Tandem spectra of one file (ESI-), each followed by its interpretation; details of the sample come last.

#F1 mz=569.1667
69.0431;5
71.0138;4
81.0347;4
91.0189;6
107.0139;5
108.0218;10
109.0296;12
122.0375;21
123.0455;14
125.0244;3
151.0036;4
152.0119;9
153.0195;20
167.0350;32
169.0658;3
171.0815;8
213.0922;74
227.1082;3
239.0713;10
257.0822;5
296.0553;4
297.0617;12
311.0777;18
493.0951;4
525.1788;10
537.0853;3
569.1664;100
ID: Ion C29H29O12-, likely [M-H]- of C29H30O12; structure open. Estimated probability 0.98. CE 27.5.
Peak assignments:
71.0138: C3H3O2-
81.0347: C5H5O-
108.0218: C6H4O2-•
109.0296: C6H5O2-
122.0375: C7H6O2-•
123.0455: C7H7O2-
125.0244: C6H5O3-
152.0119: C7H4O4-•
153.0195: C7H5O4-
167.0350: C8H7O4-
169.0658: C12H9O-
171.0815: C12H11O-
213.0922: C14H13O2-
227.1082: C15H15O2-
239.0713: C15H11O3-
257.0822: C15H13O4-
297.0617: C13H13O8-
311.0777: C14H15O8-
525.1788: C28H29O10- (CO2 lost)
569.1664: precursor

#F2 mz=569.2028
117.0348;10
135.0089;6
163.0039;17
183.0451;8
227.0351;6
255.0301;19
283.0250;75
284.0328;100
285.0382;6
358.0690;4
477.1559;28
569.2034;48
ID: Ion C30H33O11-, likely [M-H]- of C30H34O11; structure open. Estimated probability 0.93. CE 27.5.
Peak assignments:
117.0348: C8H5O-
183.0451: C12H7O2-
227.0351: C13H7O4-
284.0328: C15H8O6-•
477.1559: C27H25O8- (C3H8O3 lost)
569.2034: precursor

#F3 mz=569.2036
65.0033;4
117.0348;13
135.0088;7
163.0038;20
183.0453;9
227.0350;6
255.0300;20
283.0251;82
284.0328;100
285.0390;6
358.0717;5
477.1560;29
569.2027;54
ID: Ion C30H33O11-, likely [M-H]- of C30H34O11; structure open. Estimated probability 0.93. CE 27.5.
Peak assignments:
65.0033: C4HO-
117.0348: C8H5O-
183.0453: C12H7O2-
227.0350: C13H7O4-
284.0328: C15H8O6-•
477.1560: C27H25O8- (C3H8O3 lost)
569.2027: precursor

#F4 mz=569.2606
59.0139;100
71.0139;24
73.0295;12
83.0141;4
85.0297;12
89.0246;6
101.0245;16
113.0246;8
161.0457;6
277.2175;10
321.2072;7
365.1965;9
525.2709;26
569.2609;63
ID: Composition C28H41O12-; not identified further. Estimated probability 1.00. CE 27.5.
Peak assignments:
59.0139: C2H3O2-
71.0139: C3H3O2-
73.0295: C3H5O2-
83.0141: C4H3O2-
85.0297: C4H5O2-
89.0246: C3H5O3-
101.0245: C4H5O3-
113.0246: C5H5O3-
161.0457: C6H9O5-
277.2175: C18H29O2-
321.2072: C19H29O4-
365.1965: C20H29O6-
525.2709: C27H41O10- (CO2 lost)
569.2609: precursor

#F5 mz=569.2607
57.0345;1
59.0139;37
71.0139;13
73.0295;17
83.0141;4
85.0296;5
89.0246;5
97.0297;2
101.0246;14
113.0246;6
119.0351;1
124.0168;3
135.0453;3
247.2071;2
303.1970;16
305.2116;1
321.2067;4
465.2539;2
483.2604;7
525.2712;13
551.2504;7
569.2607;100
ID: Ion C28H41O12-, likely [M-H]- of C28H42O12; structure open. Estimated probability 0.94. CE 27.5.
Peak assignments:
57.0345: C3H5O-
59.0139: C2H3O2-
71.0139: C3H3O2-
73.0295: C3H5O2-
83.0141: C4H3O2-
85.0296: C4H5O2-
89.0246: C3H5O3-
97.0297: C5H5O2-
101.0246: C4H5O3-
113.0246: C5H5O3-
119.0351: C4H7O4-
135.0453: C8H7O2-
247.2071: C17H27O-
303.1970: C19H27O3-
305.2116: C19H29O3-
321.2067: C19H29O4-
483.2604: C25H39O9- (C3H2O3 lost)
525.2712: C27H41O10- (CO2 lost)
551.2504: C28H39O11- (H2O lost)
569.2607: precursor

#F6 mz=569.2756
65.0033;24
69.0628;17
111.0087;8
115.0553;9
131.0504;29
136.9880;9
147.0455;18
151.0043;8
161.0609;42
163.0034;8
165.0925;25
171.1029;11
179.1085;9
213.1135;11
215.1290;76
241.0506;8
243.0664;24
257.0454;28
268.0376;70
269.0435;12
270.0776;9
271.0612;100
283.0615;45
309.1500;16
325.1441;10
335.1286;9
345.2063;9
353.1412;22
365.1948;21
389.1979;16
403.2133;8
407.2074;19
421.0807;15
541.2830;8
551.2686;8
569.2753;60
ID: Best ion formula, uncertain: C32H41O9-. Estimated probability 0.58. CE 27.5.
Peak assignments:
65.0033: C4HO-
111.0087: C5H3O3-
115.0553: C9H7-
131.0504: C9H7O-
147.0455: C9H7O2-
161.0609: C10H9O2-
165.0925: C10H13O2-
171.1029: C9H15O3-
179.1085: C11H15O2-
213.1135: C11H17O4-
215.1290: C11H19O4-
241.0506: C14H9O4-
243.0664: C14H11O4-
257.0454: C14H9O5-
268.0376: C15H8O5-•
271.0612: C15H11O5-
283.0615: C16H11O5-
309.1500: C20H21O3-
325.1441: C20H21O4-
335.1286: C21H19O4-
345.2063: C21H29O4-
353.1412: C21H21O5-
389.1979: C22H29O6-
403.2133: C23H31O6-
407.2074: C22H31O7-
541.2830: C31H41O8- (CO lost)
569.2753: precursor

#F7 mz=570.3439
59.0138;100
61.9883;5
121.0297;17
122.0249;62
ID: Best ion formula, uncertain: C33H48NO7-. Estimated probability 0.52. CE 27.5.
Peak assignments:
59.0138: C2H3O2-
121.0297: C7H5O2-
122.0249: C6H4NO2-

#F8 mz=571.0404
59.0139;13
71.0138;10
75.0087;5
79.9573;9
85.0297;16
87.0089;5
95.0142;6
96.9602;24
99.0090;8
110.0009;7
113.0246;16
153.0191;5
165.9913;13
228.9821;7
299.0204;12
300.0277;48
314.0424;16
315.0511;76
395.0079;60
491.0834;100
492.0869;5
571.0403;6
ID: Ion C22H19O16S-, likely [M-H]- of C22H20O16S; structure open. Estimated probability 0.86. CE 27.5.
Peak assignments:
59.0139: C2H3O2-
71.0138: C3H3O2-
75.0087: C2H3O3-
85.0297: C4H5O2-
87.0089: C3H3O3-
95.0142: C5H3O2-
96.9602: HO4S-
99.0090: C4H3O3-
113.0246: C5H5O3-
153.0191: C7H5O4-
228.9821: C8H5O6S-
300.0277: C15H8O7-•
315.0511: C16H11O7-
395.0079: C16H11O10S-
491.0834: C22H19O13- (SO3 lost)
571.0403: precursor

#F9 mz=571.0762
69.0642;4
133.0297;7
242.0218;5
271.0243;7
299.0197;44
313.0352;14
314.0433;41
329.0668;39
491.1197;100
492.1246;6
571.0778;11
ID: Ion C23H23O15S-, likely [M-H]- of C23H24O15S; structure open. Estimated probability 1.00. CE 27.5.
Peak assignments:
133.0297: C8H5O2-
313.0352: C16H9O7-
314.0433: C16H10O7-•
329.0668: C17H13O7-
491.1197: C23H23O12- (SO3 lost)
571.0778: precursor

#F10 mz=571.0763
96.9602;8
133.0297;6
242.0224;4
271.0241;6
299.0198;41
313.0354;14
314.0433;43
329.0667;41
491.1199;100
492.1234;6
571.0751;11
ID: Ion C23H23O15S-, likely [M-H]- of C23H24O15S; structure open. Class: Flavonoids. Estimated probability 1.00. CE 27.5.
Peak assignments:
96.9602: HO4S-
133.0297: C8H5O2-
313.0354: C16H9O7-
314.0433: C16H10O7-•
329.0667: C17H13O7-
491.1199: C23H23O12- (SO3 lost)
571.0751: precursor

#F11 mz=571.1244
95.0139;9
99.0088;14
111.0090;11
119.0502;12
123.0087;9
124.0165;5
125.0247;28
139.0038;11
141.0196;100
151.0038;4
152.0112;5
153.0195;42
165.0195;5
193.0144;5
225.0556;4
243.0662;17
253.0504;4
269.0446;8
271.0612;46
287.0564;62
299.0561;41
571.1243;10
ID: Composition C31H23O11-; not identified further. Estimated probability 0.99. CE 27.5.
Peak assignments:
95.0139: C5H3O2-
99.0088: C4H3O3-
111.0090: C5H3O3-
119.0502: C8H7O-
125.0247: C6H5O3-
141.0196: C6H5O4-
153.0195: C7H5O4-
165.0195: C8H5O4-
193.0144: C9H5O5-
225.0556: C14H9O3-
243.0662: C14H11O4-
253.0504: C15H9O4-
271.0612: C15H11O5-
287.0564: C15H11O6-
299.0561: C16H11O6-
571.1243: precursor

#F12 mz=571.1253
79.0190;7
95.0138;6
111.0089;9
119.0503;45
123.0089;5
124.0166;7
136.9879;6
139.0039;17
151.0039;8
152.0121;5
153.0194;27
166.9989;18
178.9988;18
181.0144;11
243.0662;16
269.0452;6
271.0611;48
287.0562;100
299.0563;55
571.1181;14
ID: Composition C31H23O11-; not identified further. Estimated probability 0.99. CE 27.5.
Peak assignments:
79.0190: C5H3O-
95.0138: C5H3O2-
111.0089: C5H3O3-
119.0503: C8H7O-
153.0194: C7H5O4-
181.0144: C8H5O5-
243.0662: C14H11O4-
269.0452: C15H9O5-
271.0611: C15H11O5-
287.0562: C15H11O6-
299.0563: C16H11O6-

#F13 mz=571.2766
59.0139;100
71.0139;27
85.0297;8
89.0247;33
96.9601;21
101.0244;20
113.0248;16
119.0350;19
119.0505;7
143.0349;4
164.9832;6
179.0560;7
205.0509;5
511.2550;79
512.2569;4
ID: Composition C28H43O12-; not identified further. Estimated probability 0.95. CE 27.5.
Peak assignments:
59.0139: C2H3O2-
71.0139: C3H3O2-
85.0297: C4H5O2-
89.0247: C3H5O3-
101.0244: C4H5O3-
113.0248: C5H5O3-
119.0350: C4H7O4-
119.0505: C8H7O-
143.0349: C6H7O4-
179.0560: C6H11O6-
205.0509: C11H9O4-
511.2550: C26H39O10- (C2H4O2 lost)

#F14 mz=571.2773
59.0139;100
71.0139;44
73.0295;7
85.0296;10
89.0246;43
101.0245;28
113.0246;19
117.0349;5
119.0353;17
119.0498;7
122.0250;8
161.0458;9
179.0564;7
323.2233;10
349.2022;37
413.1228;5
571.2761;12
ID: Composition C28H43O12-; not identified further. Estimated probability 0.95. CE 27.5.
Peak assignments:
59.0139: C2H3O2-
71.0139: C3H3O2-
73.0295: C3H5O2-
85.0296: C4H5O2-
89.0246: C3H5O3-
101.0245: C4H5O3-
113.0246: C5H5O3-
117.0349: C8H5O-
119.0353: C4H7O4-
119.0498: C8H7O-
161.0458: C6H9O5-
179.0564: C6H11O6-
323.2233: C19H31O4-
349.2022: C20H29O5-
571.2761: precursor

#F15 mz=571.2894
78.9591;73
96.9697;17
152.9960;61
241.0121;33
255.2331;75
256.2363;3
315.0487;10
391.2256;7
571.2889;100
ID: Lipid: LPI 16:0 (C25H49O12P, [M-H]-). Branching and the place of the chain on the backbone are not determined. CE 27.5.
Peak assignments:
78.9591: O3P-
96.9697: H2O4P-
152.9960: C3H6O5P-
241.0121: C6H10O8P-
255.2331: C16H31O2-
315.0487: C9H16O10P-
391.2256: C19H36O6P-
571.2889: precursor

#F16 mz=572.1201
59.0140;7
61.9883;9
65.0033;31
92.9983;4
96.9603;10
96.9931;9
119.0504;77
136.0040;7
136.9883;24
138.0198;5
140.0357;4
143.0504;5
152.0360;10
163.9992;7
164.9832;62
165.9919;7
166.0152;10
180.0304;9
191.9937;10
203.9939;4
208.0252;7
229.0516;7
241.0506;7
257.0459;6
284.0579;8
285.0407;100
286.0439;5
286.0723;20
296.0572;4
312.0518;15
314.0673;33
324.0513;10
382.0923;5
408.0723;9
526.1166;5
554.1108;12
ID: Composition C30H22NO11-; not identified further. Estimated probability 0.98. CE 27.5.
Peak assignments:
59.0140: C2H3O2-
65.0033: C4HO-
96.9931: C4HO3-
119.0504: C8H7O-
138.0198: C6H4NO3-
140.0357: C6H6NO3-
143.0504: C10H7O-
152.0360: C7H6NO3-
166.0152: C7H4NO4-
180.0304: C8H6NO4-
208.0252: C9H6NO5-
229.0516: C13H9O4-
241.0506: C14H9O4-
257.0459: C14H9O5-
285.0407: C15H9O6-
286.0723: C15H12NO5-
296.0572: C16H10NO5-
312.0518: C16H10NO6-
314.0673: C16H12NO6-
324.0513: C17H10NO6-
382.0923: C20H16NO7-
408.0723: C21H14NO8-
526.1166: C29H20NO9- (CH2O2 lost)
554.1108: C30H20NO10- (H2O lost)

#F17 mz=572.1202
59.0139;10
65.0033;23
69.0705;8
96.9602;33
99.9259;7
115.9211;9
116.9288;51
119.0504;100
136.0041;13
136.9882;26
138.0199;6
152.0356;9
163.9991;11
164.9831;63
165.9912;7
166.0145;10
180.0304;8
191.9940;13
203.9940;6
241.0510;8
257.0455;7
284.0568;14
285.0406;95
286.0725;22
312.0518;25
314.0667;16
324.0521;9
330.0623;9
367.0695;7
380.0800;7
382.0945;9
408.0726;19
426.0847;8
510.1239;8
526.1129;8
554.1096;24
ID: Composition C30H22NO11-; not identified further. Estimated probability 0.98. CE 27.5.
Peak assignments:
59.0139: C2H3O2-
65.0033: C4HO-
69.0705: C5H9-
119.0504: C8H7O-
138.0199: C6H4NO3-
152.0356: C7H6NO3-
166.0145: C7H4NO4-
180.0304: C8H6NO4-
241.0510: C14H9O4-
257.0455: C14H9O5-
284.0568: C15H10NO5-
285.0406: C15H9O6-
286.0725: C15H12NO5-
312.0518: C16H10NO6-
314.0667: C16H12NO6-
324.0521: C17H10NO6-
330.0623: C16H12NO7-
382.0945: C20H16NO7-
408.0726: C21H14NO8-
426.0847: C21H16NO9-
554.1096: C30H20NO10- (H2O lost)

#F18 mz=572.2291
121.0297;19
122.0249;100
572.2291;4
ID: Ion C33H34NO8-, likely [M-H]- of C33H35NO8; structure open. Class: Prenol lipids. Estimated probability 0.99. CE 27.5.
Peak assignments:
121.0297: C7H5O2-
122.0249: C6H4NO2-
572.2291: precursor

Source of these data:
Organism listed for the study: Scutellaria barbata
Acquired on: Q Exactive
Title: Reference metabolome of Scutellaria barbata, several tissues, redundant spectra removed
